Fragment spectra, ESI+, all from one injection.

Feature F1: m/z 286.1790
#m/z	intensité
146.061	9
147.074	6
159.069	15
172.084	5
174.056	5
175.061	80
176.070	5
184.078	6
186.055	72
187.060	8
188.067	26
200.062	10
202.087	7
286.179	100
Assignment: C18H24NO2+; most likely C18H23NO2 as [M+H]+. No structure assigned. Class: Quinolines and derivatives. Estimated probability 0.92. Elutes at 7.6 min.
Structure candidates for C18H23NO2 [M+H]+, most likely first: 1-hydroxy-2-(non-1-en-1-yl)quinolin-4-one, CCCCCCCC=Cc1cc(=O)c2ccccc2n1O, p=0.30; CCCCCCCC=Cc1[nH]c2ccccc2c(=O)c1O (in silico), p=0.07; not listed, p=0.63
Peaks: 146.061 C9H8NO+; 174.056 C10H8NO2+; 176.070 C10H10NO2+; 186.055 C11H8NO2+; 202.087 C12H12NO2+ (C6H12 lost); 286.179 C18H24NO2+ precursor

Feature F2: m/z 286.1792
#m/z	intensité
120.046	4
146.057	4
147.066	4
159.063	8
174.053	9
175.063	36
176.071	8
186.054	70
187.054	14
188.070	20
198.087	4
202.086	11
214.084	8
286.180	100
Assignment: C18H24NO2+; most likely C18H23NO2 as [M+H]+. No structure assigned. Class: Quinolines and derivatives. Estimated probability 0.93. Elutes at 7.7 min.
Structure candidates for C18H23NO2 [M+H]+, most likely first: 1-hydroxy-2-(non-1-en-1-yl)quinolin-4-one, CCCCCCCC=Cc1cc(=O)c2ccccc2n1O, p=0.31; CCCCCCCC=Cc1[nH]c2ccccc2c(=O)c1O (in silico), p=0.12; not listed, p=0.57
Peaks: 174.053 C10H8NO2+; 176.071 C10H10NO2+; 186.054 C11H8NO2+; 188.070 C11H10NO2+ (C7H14 lost); 202.086 C12H12NO2+ (C6H12 lost); 214.084 C13H12NO2+ (C5H12 lost); 286.180 C18H24NO2+ precursor

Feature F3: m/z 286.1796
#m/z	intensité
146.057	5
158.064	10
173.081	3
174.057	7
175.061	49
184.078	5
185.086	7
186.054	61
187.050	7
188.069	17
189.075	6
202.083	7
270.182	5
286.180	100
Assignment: C18H24NO2+; most likely C18H23NO2 as [M+H]+. No structure assigned. Class: Quinolines and derivatives. Estimated probability 0.95. Elutes at 7.7 min.
Structure candidates for C18H23NO2 [M+H]+, most likely first: 1-hydroxy-2-(non-1-en-1-yl)quinolin-4-one, CCCCCCCC=Cc1cc(=O)c2ccccc2n1O, p=0.30; CCCCCCCC=Cc1[nH]c2ccccc2c(=O)c1O (in silico), p=0.06; not listed, p=0.64
Peaks: 186.054 C11H8NO2+; 188.069 C11H10NO2+ (C7H14 lost); 286.180 C18H24NO2+ precursor

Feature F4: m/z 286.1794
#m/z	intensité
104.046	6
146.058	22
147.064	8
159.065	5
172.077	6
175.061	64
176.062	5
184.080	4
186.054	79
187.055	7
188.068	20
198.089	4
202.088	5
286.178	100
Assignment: C18H24NO2+; most likely C18H23NO2 as [M+H]+. No structure assigned. Class: Quinolines and derivatives. Estimated probability 0.93. Elutes at 7.8 min.
Structure candidates for C18H23NO2 [M+H]+, most likely first: 1-hydroxy-2-(non-1-en-1-yl)quinolin-4-one, CCCCCCCC=Cc1cc(=O)c2ccccc2n1O, p=0.30; CCCCCCCC=Cc1[nH]c2ccccc2c(=O)c1O (in silico), p=0.12; not listed, p=0.58
Peaks: 146.058 C9H8NO+; 172.077 C11H10NO+; 186.054 C11H8NO2+; 198.089 C13H12NO+ (C5H12O lost); 202.088 C12H12NO2+ (C6H12 lost); 286.178 C18H24NO2+ precursor

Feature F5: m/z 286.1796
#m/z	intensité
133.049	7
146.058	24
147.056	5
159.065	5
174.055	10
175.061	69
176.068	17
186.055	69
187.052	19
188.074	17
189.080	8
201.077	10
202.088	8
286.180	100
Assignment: C18H24NO2+; most likely C18H23NO2 as [M+H]+. No structure assigned. Class: Quinolines and derivatives. Estimated probability 0.95. Elutes at 7.9 min.
Structure candidates for C18H23NO2 [M+H]+, most likely first: 1-hydroxy-2-(non-1-en-1-yl)quinolin-4-one, CCCCCCCC=Cc1cc(=O)c2ccccc2n1O, p=0.25; CCCCCCCC=Cc1[nH]c2ccccc2c(=O)c1O (in silico), p=0.09; not listed, p=0.66
Peaks: 146.058 C9H8NO+; 174.055 C10H8NO2+; 186.055 C11H8NO2+; 202.088 C12H12NO2+ (C6H12 lost); 286.180 C18H24NO2+ precursor

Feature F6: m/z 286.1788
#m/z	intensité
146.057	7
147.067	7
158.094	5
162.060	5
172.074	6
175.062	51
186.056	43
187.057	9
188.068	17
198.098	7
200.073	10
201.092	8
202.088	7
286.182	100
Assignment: C18H24NO2+; most likely C18H23NO2 as [M+H]+. No structure assigned. Class: Quinolines and derivatives. Estimated probability 0.93. Elutes at 8.1 min.
Structure candidates for C18H23NO2 [M+H]+, most likely first: 1-hydroxy-2-(non-1-en-1-yl)quinolin-4-one, CCCCCCCC=Cc1cc(=O)c2ccccc2n1O, p=0.31; CCCCCCCC=Cc1[nH]c2ccccc2c(=O)c1O (in silico), p=0.12; not listed, p=0.57
Peaks: 172.074 C11H10NO+; 186.056 C11H8NO2+; 188.068 C11H10NO2+ (C7H14 lost); 201.092 C13H13O2+ (C5H11N lost); 202.088 C12H12NO2+ (C6H12 lost); 286.182 C18H24NO2+ precursor

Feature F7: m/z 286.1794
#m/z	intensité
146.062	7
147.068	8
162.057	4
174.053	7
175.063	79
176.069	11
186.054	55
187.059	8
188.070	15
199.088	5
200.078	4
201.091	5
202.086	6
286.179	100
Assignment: C18H24NO2+; most likely C18H23NO2 as [M+H]+. No structure assigned. Class: Quinolines and derivatives. Estimated probability 0.94. Elutes at 8.1 min.
Structure candidates for C18H23NO2 [M+H]+, most likely first: 1-hydroxy-2-(non-1-en-1-yl)quinolin-4-one, CCCCCCCC=Cc1cc(=O)c2ccccc2n1O, p=0.30; CCCCCCCC=Cc1[nH]c2ccccc2c(=O)c1O (in silico), p=0.12; not listed, p=0.58
Peaks: 174.053 C10H8NO2+; 186.054 C11H8NO2+; 188.070 C11H10NO2+ (C7H14 lost); 201.091 C13H13O2+ (C5H11N lost); 202.086 C12H12NO2+ (C6H12 lost); 286.179 C18H24NO2+ precursor

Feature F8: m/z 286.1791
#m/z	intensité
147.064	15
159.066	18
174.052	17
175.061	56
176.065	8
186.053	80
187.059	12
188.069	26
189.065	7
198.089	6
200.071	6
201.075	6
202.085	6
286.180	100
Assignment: C18H24NO2+; most likely C18H23NO2 as [M+H]+. No structure assigned. Class: Quinolines and derivatives. Estimated probability 0.92. Elutes at 8.2 min.
Structure candidates for C18H23NO2 [M+H]+, most likely first: 1-hydroxy-2-(non-1-en-1-yl)quinolin-4-one, CCCCCCCC=Cc1cc(=O)c2ccccc2n1O, p=0.31; CCCCCCCC=Cc1[nH]c2ccccc2c(=O)c1O (in silico), p=0.12; not listed, p=0.57
Peaks: 186.053 C11H8NO2+; 188.069 C11H10NO2+ (C7H14 lost); 198.089 C13H12NO+ (C5H12O lost); 200.071 C12H10NO2+ (C6H14 lost); 202.085 C12H12NO2+ (C6H12 lost); 286.180 C18H24NO2+ precursor

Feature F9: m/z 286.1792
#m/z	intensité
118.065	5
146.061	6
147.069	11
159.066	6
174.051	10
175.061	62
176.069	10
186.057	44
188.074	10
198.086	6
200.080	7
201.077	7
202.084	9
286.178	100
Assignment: C18H24NO2+; most likely C18H23NO2 as [M+H]+. No structure assigned. Class: Quinolines and derivatives. Estimated probability 0.92. Elutes at 8.3 min.
Structure candidates for C18H23NO2 [M+H]+, most likely first: 1-hydroxy-2-(non-1-en-1-yl)quinolin-4-one, CCCCCCCC=Cc1cc(=O)c2ccccc2n1O, p=0.30; CCCCCCCC=Cc1[nH]c2ccccc2c(=O)c1O (in silico), p=0.12; not listed, p=0.58
Peaks: 118.065 C8H8N+; 146.061 C9H8NO+; 176.069 C10H10NO2+; 186.057 C11H8NO2+; 286.178 C18H24NO2+ precursor

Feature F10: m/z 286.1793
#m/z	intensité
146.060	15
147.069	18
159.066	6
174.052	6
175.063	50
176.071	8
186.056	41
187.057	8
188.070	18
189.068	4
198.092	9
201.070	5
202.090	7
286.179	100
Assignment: C18H24NO2+; most likely C18H23NO2 as [M+H]+. No structure assigned. Class: Quinolines and derivatives. Estimated probability 0.92. Elutes at 8.3 min.
Structure candidates for C18H23NO2 [M+H]+, most likely first: 1-hydroxy-2-(non-1-en-1-yl)quinolin-4-one, CCCCCCCC=Cc1cc(=O)c2ccccc2n1O, p=0.30; CCCCCCCC=Cc1[nH]c2ccccc2c(=O)c1O (in silico), p=0.12; not listed, p=0.58
Peaks: 146.060 C9H8NO+; 176.071 C10H10NO2+; 186.056 C11H8NO2+; 188.070 C11H10NO2+ (C7H14 lost); 198.092 C13H12NO+ (C5H12O lost); 286.179 C18H24NO2+ precursor

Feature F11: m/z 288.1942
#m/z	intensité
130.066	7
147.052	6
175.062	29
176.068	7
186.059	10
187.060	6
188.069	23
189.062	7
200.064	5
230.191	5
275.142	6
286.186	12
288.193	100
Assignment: Ion formula C18H26NO2+; adduct and structure open. Class: Quinolines and derivatives. Estimated probability 1.00. Elutes at 8.6 min.
Peaks: 130.066 C9H8N+; 188.069 C11H10NO2+; 230.191 C16H24N+ (C2H2O2 lost)

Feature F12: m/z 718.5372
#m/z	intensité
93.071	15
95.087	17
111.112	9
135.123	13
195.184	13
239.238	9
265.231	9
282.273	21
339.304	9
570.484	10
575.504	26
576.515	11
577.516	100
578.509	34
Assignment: Lipid PE 34:1 (C39H76NO8P, [M+H]+); chains and positions are not fixed. Estimated probability 0.97. Elutes at 8.8 min.
Peaks: 93.071 C7H9+; 95.087 C7H11+; 239.238 C16H31O+; 339.304 C25H39+; 575.504 C37H67O4+; 577.516 C37H69O4+

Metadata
Species: Pseudomonas aeruginosa
MS platform: microTOF LC
Sample metadata: strain: PA14; genotype: transposon insertion mutant from library; extract: ethyl acetate/methanol
Study: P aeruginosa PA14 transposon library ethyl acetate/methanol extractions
